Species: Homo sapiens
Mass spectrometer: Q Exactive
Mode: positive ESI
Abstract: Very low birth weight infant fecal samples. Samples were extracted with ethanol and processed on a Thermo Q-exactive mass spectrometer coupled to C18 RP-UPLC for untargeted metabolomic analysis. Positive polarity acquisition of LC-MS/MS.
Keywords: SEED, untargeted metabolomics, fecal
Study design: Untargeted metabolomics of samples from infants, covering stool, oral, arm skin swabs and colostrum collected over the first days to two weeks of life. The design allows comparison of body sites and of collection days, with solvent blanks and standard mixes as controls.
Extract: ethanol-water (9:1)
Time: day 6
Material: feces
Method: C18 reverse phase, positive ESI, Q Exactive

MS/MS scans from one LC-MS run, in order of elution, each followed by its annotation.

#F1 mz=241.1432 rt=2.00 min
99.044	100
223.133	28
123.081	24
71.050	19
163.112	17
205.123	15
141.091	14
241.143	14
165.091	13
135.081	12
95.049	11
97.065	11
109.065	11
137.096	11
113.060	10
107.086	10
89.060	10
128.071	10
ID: The ion is C13H21O4+. Confidence 0.99.
Peaks: 71.050 C4H7O+; 89.060 C4H9O2+; 95.049 C6H7O+; 97.065 C6H9O+; 99.044 C5H7O2+; 107.086 C8H11+; 109.065 C7H9O+; 113.060 C6H9O2+; 123.081 C8H11O+; 135.081 C9H11O+; 137.096 C9H13O+; 141.091 C8H13O2+; 163.112 C11H15O+; 165.091 C10H13O2+; 205.123 C13H17O2+; 223.133 C13H19O3+; 241.143 C13H21O4+ precursor

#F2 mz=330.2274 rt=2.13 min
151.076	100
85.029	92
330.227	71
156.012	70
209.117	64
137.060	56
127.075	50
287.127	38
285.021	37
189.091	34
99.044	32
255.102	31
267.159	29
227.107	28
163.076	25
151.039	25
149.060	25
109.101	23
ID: Lipid: CAR 10:1;O (C17H31NO5, [M+H]+).
Peaks: 85.029 C4H5O2+; 99.044 C5H7O2+; 109.101 C8H13+; 127.075 C7H11O2+; 137.060 C8H9O2+; 149.060 C9H9O2+; 151.039 C8H7O3+; 151.076 C9H11O2+; 163.076 C10H11O2+; 267.159 C15H23O4+; 330.227 C17H32NO5+ precursor

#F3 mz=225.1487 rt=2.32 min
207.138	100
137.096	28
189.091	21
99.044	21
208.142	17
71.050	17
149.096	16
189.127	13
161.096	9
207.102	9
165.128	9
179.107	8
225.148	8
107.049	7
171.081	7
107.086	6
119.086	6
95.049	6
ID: The ion is C13H21O3+. Confidence 1.00.
Peaks: 71.050 C4H7O+; 95.049 C6H7O+; 99.044 C5H7O2+; 107.049 C7H7O+; 107.086 C8H11+; 119.086 C9H11+; 137.096 C9H13O+; 149.096 C10H13O+; 161.096 C11H13O+; 165.128 C11H17O+; 179.107 C11H15O2+; 189.127 C13H17O+; 207.138 C13H19O2+; 225.148 C13H21O3+ precursor

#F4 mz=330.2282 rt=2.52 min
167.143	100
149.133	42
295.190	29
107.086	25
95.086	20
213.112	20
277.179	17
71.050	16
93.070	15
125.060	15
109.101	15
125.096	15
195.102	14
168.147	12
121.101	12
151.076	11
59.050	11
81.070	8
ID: Ion C17H32NO5+, likely [M+NH4]+ of C17H28O5; structure open. Confidence 0.94.
Peaks: 59.050 C3H7O+; 71.050 C4H7O+; 81.070 C6H9+; 93.070 C7H9+; 95.086 C7H11+; 107.086 C8H11+; 109.101 C8H13+; 121.101 C9H13+; 125.060 C7H9O2+; 125.096 C8H13O+; 149.133 C11H17+; 151.076 C9H11O2+; 167.143 C11H19O+; 213.112 C11H17O4+; 277.179 C17H25O3+; 295.190 C17H27O4+

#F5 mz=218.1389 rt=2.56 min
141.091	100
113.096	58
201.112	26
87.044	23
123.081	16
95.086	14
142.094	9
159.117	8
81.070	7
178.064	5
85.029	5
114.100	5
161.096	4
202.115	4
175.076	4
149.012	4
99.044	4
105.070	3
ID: Ion C10H20NO4+, likely [M+NH4]+ of C10H16O4; structure open. Confidence 0.97.
Peaks: 81.070 C6H9+; 85.029 C4H5O2+; 87.044 C4H7O2+; 95.086 C7H11+; 113.096 C7H13O+; 123.081 C8H11O+; 141.091 C8H13O2+; 201.112 C10H17O4+

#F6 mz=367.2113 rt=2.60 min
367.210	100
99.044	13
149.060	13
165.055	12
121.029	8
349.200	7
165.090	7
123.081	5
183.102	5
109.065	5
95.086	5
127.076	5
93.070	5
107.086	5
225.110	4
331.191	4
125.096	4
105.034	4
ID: The ion is C20H31O6+. Confidence 0.93.
Peaks: 93.070 C7H9+; 95.086 C7H11+; 99.044 C5H7O2+; 105.034 C7H5O+; 107.086 C8H11+; 109.065 C7H9O+; 121.029 C7H5O2+; 123.081 C8H11O+; 125.096 C8H13O+; 127.076 C7H11O2+; 149.060 C9H9O2+; 165.055 C9H9O3+; 165.090 C10H13O2+; 183.102 C10H15O3+; 331.191 C20H27O4+; 349.200 C20H29O5+; 367.210 C20H31O6+ precursor

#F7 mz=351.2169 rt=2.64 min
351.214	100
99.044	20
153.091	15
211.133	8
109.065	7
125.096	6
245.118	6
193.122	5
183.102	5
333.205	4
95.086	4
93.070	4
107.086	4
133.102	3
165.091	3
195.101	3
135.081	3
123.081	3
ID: The ion is C20H31O5+. Confidence 1.00.
Peaks: 93.070 C7H9+; 95.086 C7H11+; 99.044 C5H7O2+; 107.086 C8H11+; 109.065 C7H9O+; 123.081 C8H11O+; 125.096 C8H13O+; 133.102 C10H13+; 135.081 C9H11O+; 153.091 C9H13O2+; 165.091 C10H13O2+; 183.102 C10H15O3+; 193.122 C12H17O2+; 195.101 C11H15O3+; 211.133 C12H19O3+; 333.205 C20H29O4+; 351.214 C20H31O5+ precursor

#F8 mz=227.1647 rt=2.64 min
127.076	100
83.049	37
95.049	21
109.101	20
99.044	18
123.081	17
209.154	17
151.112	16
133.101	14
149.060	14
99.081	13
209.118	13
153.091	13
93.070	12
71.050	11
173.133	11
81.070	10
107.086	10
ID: Ion C13H23O3+, likely [M+H]+ of C13H22O3; structure open. Confidence 0.97.
Peaks: 71.050 C4H7O+; 81.070 C6H9+; 83.049 C5H7O+; 93.070 C7H9+; 95.049 C6H7O+; 99.044 C5H7O2+; 99.081 C6H11O+; 107.086 C8H11+; 109.101 C8H13+; 123.081 C8H11O+; 127.076 C7H11O2+; 133.101 C10H13+; 151.112 C10H15O+; 153.091 C9H13O2+; 173.133 C13H17+; 209.154 C13H21O2+

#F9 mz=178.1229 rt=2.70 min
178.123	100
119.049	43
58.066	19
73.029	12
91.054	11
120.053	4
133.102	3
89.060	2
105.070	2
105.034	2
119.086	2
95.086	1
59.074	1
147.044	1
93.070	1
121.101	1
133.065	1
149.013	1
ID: The ion is C11H16NO+. Confidence 1.00.
Peaks: 58.066 C3H8N+; 91.054 C7H7+; 119.049 C8H7O+; 133.102 C10H13+; 178.123 C11H16NO+ precursor
Candidates for C11H16NO [M]+, with the chance of each: (2-formylphenyl)methyl-trimethylazanium, C[N+](C)(C)Cc1ccccc1C=O, p=16%; trimethyl(phenacyl)azanium, C[N+](C)(C)CC(=O)c1ccccc1, p=9%; (3-formylphenyl)methyl-trimethylazanium, C[N+](C)(C)Cc1cccc(C=O)c1, p=6%; something else, p=69%

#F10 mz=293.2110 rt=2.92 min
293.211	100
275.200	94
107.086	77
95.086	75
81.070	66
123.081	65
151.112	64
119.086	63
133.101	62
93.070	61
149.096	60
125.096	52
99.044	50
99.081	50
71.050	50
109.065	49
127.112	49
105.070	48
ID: The ion is C18H29O3+. Class: Fatty Acyls. Confidence 1.00.
Peaks: 71.050 C4H7O+; 81.070 C6H9+; 93.070 C7H9+; 95.086 C7H11+; 99.044 C5H7O2+; 99.081 C6H11O+; 105.070 C8H9+; 107.086 C8H11+; 109.065 C7H9O+; 119.086 C9H11+; 123.081 C8H11O+; 125.096 C8H13O+; 127.112 C8H15O+; 133.101 C10H13+; 149.096 C10H13O+; 151.112 C10H15O+; 275.200 C18H27O2+; 293.211 C18H29O3+ precursor

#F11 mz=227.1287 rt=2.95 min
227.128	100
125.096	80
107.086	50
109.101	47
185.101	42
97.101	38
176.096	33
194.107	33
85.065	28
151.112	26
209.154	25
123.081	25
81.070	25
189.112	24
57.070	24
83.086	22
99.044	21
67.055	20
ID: The ion is C12H19O4+. May be an in-source fragment. Confidence 0.99.
Peaks: 57.070 C4H9+; 67.055 C5H7+; 81.070 C6H9+; 83.086 C6H11+; 85.065 C5H9O+; 97.101 C7H13+; 99.044 C5H7O2+; 107.086 C8H11+; 109.101 C8H13+; 123.081 C8H11O+; 125.096 C8H13O+; 151.112 C10H15O+; 189.112 C9H17O4+; 227.128 C12H19O4+ precursor

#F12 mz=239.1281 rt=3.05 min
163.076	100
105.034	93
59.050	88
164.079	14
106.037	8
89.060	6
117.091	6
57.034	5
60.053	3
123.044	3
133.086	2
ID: Ion C13H19O4+, likely [M+H]+ of C13H18O4; structure open. Confidence 0.98.
Peaks: 57.034 C3H5O+; 59.050 C3H7O+; 89.060 C4H9O2+; 105.034 C7H5O+; 117.091 C6H13O2+; 163.076 C10H11O2+
Candidates for C13H18O4 [M+H]+, with the chance of each: 2-[2-(2-methoxyethoxy)ethoxy]-1-phenylethanone, COCCOCCOCC(=O)c1ccccc1, p=14%; 1-(2-hydroxypropoxy)propan-2-yl benzoate, CC(O)COCC(C)OC(=O)c1ccccc1, p=9%; something else, p=77%

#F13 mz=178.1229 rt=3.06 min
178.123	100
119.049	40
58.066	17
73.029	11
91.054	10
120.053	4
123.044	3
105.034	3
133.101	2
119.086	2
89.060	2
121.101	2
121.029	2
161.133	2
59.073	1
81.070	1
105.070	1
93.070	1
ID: The ion is C11H16NO+. Confidence 1.00.
Peaks: 58.066 C3H8N+; 91.054 C7H7+; 105.034 C7H5O+; 119.049 C8H7O+; 119.086 C9H11+; 133.101 C10H13+; 178.123 C11H16NO+ precursor
Candidates for C11H16NO [M]+, with the chance of each: (2-formylphenyl)methyl-trimethylazanium, C[N+](C)(C)Cc1ccccc1C=O, p=16%; trimethyl(phenacyl)azanium, C[N+](C)(C)CC(=O)c1ccccc1, p=9%; (3-formylphenyl)methyl-trimethylazanium, C[N+](C)(C)Cc1cccc(C=O)c1, p=6%; something else, p=69%

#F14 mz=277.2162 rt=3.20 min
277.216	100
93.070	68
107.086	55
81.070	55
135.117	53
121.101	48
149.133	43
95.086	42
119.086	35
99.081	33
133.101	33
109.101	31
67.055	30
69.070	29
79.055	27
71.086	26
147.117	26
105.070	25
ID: The ion is C18H29O2+. Confidence 1.00.
Peaks: 67.055 C5H7+; 69.070 C5H9+; 71.086 C5H11+; 79.055 C6H7+; 81.070 C6H9+; 93.070 C7H9+; 95.086 C7H11+; 99.081 C6H11O+; 105.070 C8H9+; 107.086 C8H11+; 109.101 C8H13+; 119.086 C9H11+; 121.101 C9H13+; 133.101 C10H13+; 135.117 C10H15+; 147.117 C11H15+; 149.133 C11H17+; 277.216 C18H29O2+ precursor

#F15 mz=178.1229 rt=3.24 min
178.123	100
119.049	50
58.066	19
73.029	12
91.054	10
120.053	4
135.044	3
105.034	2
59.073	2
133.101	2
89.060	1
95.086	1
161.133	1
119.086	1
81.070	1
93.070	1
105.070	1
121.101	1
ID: The ion is C11H16NO+. Confidence 1.00.
Peaks: 58.066 C3H8N+; 91.054 C7H7+; 119.049 C8H7O+; 178.123 C11H16NO+ precursor
Candidates for C11H16NO [M]+, with the chance of each: (3-formylphenyl)methyl-trimethylazanium, C[N+](C)(C)Cc1cccc(C=O)c1, p=34%; (2-formylphenyl)methyl-trimethylazanium, C[N+](C)(C)Cc1ccccc1C=O, p=27%; trimethyl(phenacyl)azanium, C[N+](C)(C)CC(=O)c1ccccc1, p=16%; (4-formylphenyl)methyl-trimethylazanium, C[N+](C)(C)Cc1ccc(C=O)cc1, p=4%; something else, p=19%

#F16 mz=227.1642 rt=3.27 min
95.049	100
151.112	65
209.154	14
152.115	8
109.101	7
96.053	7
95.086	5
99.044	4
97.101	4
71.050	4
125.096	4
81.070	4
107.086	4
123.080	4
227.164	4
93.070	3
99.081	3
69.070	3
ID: The ion is C13H23O3+. Confidence 1.00.
Peaks: 71.050 C4H7O+; 95.049 C6H7O+; 95.086 C7H11+; 97.101 C7H13+; 99.044 C5H7O2+; 109.101 C8H13+; 151.112 C10H15O+; 209.154 C13H21O2+; 227.164 C13H23O3+ precursor

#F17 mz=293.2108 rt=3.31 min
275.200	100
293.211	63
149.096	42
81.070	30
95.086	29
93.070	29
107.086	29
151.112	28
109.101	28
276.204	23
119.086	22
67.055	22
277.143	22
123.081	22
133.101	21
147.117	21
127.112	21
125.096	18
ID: The ion is C18H29O3+. Class: Fatty Acyls. Confidence 1.00.
Peaks: 67.055 C5H7+; 81.070 C6H9+; 93.070 C7H9+; 95.086 C7H11+; 107.086 C8H11+; 109.101 C8H13+; 119.086 C9H11+; 123.081 C8H11O+; 125.096 C8H13O+; 127.112 C8H15O+; 133.101 C10H13+; 147.117 C11H15+; 149.096 C10H13O+; 151.112 C10H15O+; 275.200 C18H27O2+; 293.211 C18H29O3+ precursor

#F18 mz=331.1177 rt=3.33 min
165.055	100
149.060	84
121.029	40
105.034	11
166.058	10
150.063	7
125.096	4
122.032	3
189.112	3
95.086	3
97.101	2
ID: Ion C18H19O6+, likely [M+H]+ of C18H18O6; structure open. Class: Benzene and substituted derivatives. Confidence 0.98.
Peaks: 105.034 C7H5O+; 121.029 C7H5O2+; 149.060 C9H9O2+; 165.055 C9H9O3+
Candidates for C18H18O6 [M+H]+, with the chance of each: O=C(OCCOCCOC(=O)c1ccc(O)cc1)c1ccccc1 (in silico), p=15%; O=C(OCCOCCOC(=O)c1ccccc1O)c1ccccc1 (in silico), p=3%; something else, p=82%

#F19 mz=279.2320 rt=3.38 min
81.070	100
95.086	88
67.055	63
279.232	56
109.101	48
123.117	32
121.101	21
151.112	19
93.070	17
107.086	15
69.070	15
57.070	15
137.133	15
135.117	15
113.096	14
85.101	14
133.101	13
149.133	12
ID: The ion is C18H31O2+. Class: Fatty Acyls. Confidence 1.00.
Peaks: 57.070 C4H9+; 67.055 C5H7+; 69.070 C5H9+; 81.070 C6H9+; 85.101 C6H13+; 93.070 C7H9+; 95.086 C7H11+; 107.086 C8H11+; 109.101 C8H13+; 113.096 C7H13O+; 121.101 C9H13+; 123.117 C9H15+; 133.101 C10H13+; 135.117 C10H15+; 137.133 C10H17+; 149.133 C11H17+; 151.112 C10H15O+; 279.232 C18H31O2+ precursor

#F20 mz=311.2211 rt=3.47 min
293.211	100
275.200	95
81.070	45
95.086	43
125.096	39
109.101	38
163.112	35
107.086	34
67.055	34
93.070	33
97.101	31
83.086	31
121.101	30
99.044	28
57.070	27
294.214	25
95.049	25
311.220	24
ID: The ion is C18H31O4+. Confidence 1.00.
Peaks: 57.070 C4H9+; 67.055 C5H7+; 81.070 C6H9+; 83.086 C6H11+; 93.070 C7H9+; 95.049 C6H7O+; 95.086 C7H11+; 97.101 C7H13+; 99.044 C5H7O2+; 107.086 C8H11+; 109.101 C8H13+; 121.101 C9H13+; 125.096 C8H13O+; 163.112 C11H15O+; 275.200 C18H27O2+; 293.211 C18H29O3+; 311.220 C18H31O4+ precursor

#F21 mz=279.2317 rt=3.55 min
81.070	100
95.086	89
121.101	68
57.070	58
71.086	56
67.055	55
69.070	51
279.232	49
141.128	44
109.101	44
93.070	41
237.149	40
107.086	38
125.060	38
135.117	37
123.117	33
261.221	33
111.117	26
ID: The ion is C18H31O2+. Class: Fatty Acyls. Confidence 1.00.
Peaks: 57.070 C4H9+; 67.055 C5H7+; 69.070 C5H9+; 71.086 C5H11+; 81.070 C6H9+; 93.070 C7H9+; 95.086 C7H11+; 107.086 C8H11+; 109.101 C8H13+; 111.117 C8H15+; 121.101 C9H13+; 123.117 C9H15+; 125.060 C7H9O2+; 135.117 C10H15+; 141.128 C9H17O+; 261.221 C18H29O+; 279.232 C18H31O2+ precursor

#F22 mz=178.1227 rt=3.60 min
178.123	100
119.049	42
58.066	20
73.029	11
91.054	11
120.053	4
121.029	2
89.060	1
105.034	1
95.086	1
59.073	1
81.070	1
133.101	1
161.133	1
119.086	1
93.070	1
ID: The ion is C11H16NO+. Confidence 1.00.
Peaks: 58.066 C3H8N+; 91.054 C7H7+; 119.049 C8H7O+; 178.123 C11H16NO+ precursor
Candidates for C11H16NO [M]+, with the chance of each: (3-formylphenyl)methyl-trimethylazanium, C[N+](C)(C)Cc1cccc(C=O)c1, p=34%; (2-formylphenyl)methyl-trimethylazanium, C[N+](C)(C)Cc1ccccc1C=O, p=27%; trimethyl(phenacyl)azanium, C[N+](C)(C)CC(=O)c1ccccc1, p=16%; (4-formylphenyl)methyl-trimethylazanium, C[N+](C)(C)Cc1ccc(C=O)cc1, p=4%; something else, p=19%

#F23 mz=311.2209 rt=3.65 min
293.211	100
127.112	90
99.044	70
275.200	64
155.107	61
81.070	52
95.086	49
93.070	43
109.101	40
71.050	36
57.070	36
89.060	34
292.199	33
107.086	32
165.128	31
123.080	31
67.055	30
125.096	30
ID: The ion is C18H31O4+. Confidence 1.00.
Peaks: 57.070 C4H9+; 67.055 C5H7+; 71.050 C4H7O+; 81.070 C6H9+; 93.070 C7H9+; 95.086 C7H11+; 99.044 C5H7O2+; 107.086 C8H11+; 109.101 C8H13+; 123.080 C8H11O+; 125.096 C8H13O+; 127.112 C8H15O+; 155.107 C9H15O2+; 165.128 C11H17O+; 275.200 C18H27O2+; 293.211 C18H29O3+

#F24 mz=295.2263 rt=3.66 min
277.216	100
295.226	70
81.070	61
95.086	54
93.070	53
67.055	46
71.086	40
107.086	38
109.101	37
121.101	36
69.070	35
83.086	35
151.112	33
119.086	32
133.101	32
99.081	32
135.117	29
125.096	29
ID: The ion is C18H31O3+. Confidence 1.00.
Peaks: 67.055 C5H7+; 69.070 C5H9+; 71.086 C5H11+; 81.070 C6H9+; 83.086 C6H11+; 93.070 C7H9+; 95.086 C7H11+; 99.081 C6H11O+; 107.086 C8H11+; 109.101 C8H13+; 119.086 C9H11+; 121.101 C9H13+; 125.096 C8H13O+; 133.101 C10H13+; 135.117 C10H15+; 151.112 C10H15O+; 277.216 C18H29O2+; 295.226 C18H31O3+ precursor

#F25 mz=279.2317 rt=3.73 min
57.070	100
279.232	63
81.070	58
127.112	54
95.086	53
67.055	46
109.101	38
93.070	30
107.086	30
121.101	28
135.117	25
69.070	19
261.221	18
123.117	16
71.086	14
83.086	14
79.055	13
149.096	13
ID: The ion is C18H31O2+. Confidence 1.00.
Peaks: 57.070 C4H9+; 67.055 C5H7+; 69.070 C5H9+; 71.086 C5H11+; 79.055 C6H7+; 81.070 C6H9+; 83.086 C6H11+; 93.070 C7H9+; 95.086 C7H11+; 107.086 C8H11+; 109.101 C8H13+; 121.101 C9H13+; 123.117 C9H15+; 127.112 C8H15O+; 135.117 C10H15+; 149.096 C10H13O+; 261.221 C18H29O+; 279.232 C18H31O2+ precursor

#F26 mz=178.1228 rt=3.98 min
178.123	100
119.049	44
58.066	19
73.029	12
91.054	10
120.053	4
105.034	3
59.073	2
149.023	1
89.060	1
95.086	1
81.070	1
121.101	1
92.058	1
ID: The ion is C11H16NO+. Confidence 1.00.
Peaks: 58.066 C3H8N+; 91.054 C7H7+; 105.034 C7H5O+; 119.049 C8H7O+; 178.123 C11H16NO+ precursor
Candidates for C11H16NO [M]+, with the chance of each: (2-formylphenyl)methyl-trimethylazanium, C[N+](C)(C)Cc1ccccc1C=O, p=16%; trimethyl(phenacyl)azanium, C[N+](C)(C)CC(=O)c1ccccc1, p=9%; (3-formylphenyl)methyl-trimethylazanium, C[N+](C)(C)Cc1cccc(C=O)c1, p=6%; something else, p=69%

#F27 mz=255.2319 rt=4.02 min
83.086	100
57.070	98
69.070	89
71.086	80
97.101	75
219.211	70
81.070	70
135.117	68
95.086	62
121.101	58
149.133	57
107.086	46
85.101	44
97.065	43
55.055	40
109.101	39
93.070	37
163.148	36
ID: The ion is C16H31O2+. Class: Fatty Acyls. Confidence 1.00.
Peaks: 55.055 C4H7+; 57.070 C4H9+; 69.070 C5H9+; 71.086 C5H11+; 81.070 C6H9+; 83.086 C6H11+; 85.101 C6H13+; 93.070 C7H9+; 95.086 C7H11+; 97.065 C6H9O+; 97.101 C7H13+; 107.086 C8H11+; 109.101 C8H13+; 121.101 C9H13+; 135.117 C10H15+; 219.211 C16H27+

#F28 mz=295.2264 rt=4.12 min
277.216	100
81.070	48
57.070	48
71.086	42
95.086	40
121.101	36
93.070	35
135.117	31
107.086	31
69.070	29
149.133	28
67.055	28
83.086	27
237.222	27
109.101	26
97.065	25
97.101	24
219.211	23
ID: The ion is C18H31O3+. Confidence 1.00.
Peaks: 57.070 C4H9+; 67.055 C5H7+; 69.070 C5H9+; 71.086 C5H11+; 81.070 C6H9+; 83.086 C6H11+; 93.070 C7H9+; 95.086 C7H11+; 97.065 C6H9O+; 97.101 C7H13+; 107.086 C8H11+; 109.101 C8H13+; 121.101 C9H13+; 135.117 C10H15+; 149.133 C11H17+; 219.211 C16H27+; 237.222 C16H29O+; 277.216 C18H29O2+

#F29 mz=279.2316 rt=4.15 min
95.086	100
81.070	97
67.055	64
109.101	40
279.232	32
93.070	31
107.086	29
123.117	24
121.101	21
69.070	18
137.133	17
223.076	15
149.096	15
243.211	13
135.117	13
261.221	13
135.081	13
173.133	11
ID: The ion is C18H31O2+. Class: Fatty Acyls. Confidence 1.00.
Peaks: 67.055 C5H7+; 69.070 C5H9+; 81.070 C6H9+; 93.070 C7H9+; 95.086 C7H11+; 107.086 C8H11+; 109.101 C8H13+; 121.101 C9H13+; 123.117 C9H15+; 135.081 C9H11O+; 135.117 C10H15+; 137.133 C10H17+; 149.096 C10H13O+; 243.211 C18H27+; 261.221 C18H29O+; 279.232 C18H31O2+ precursor
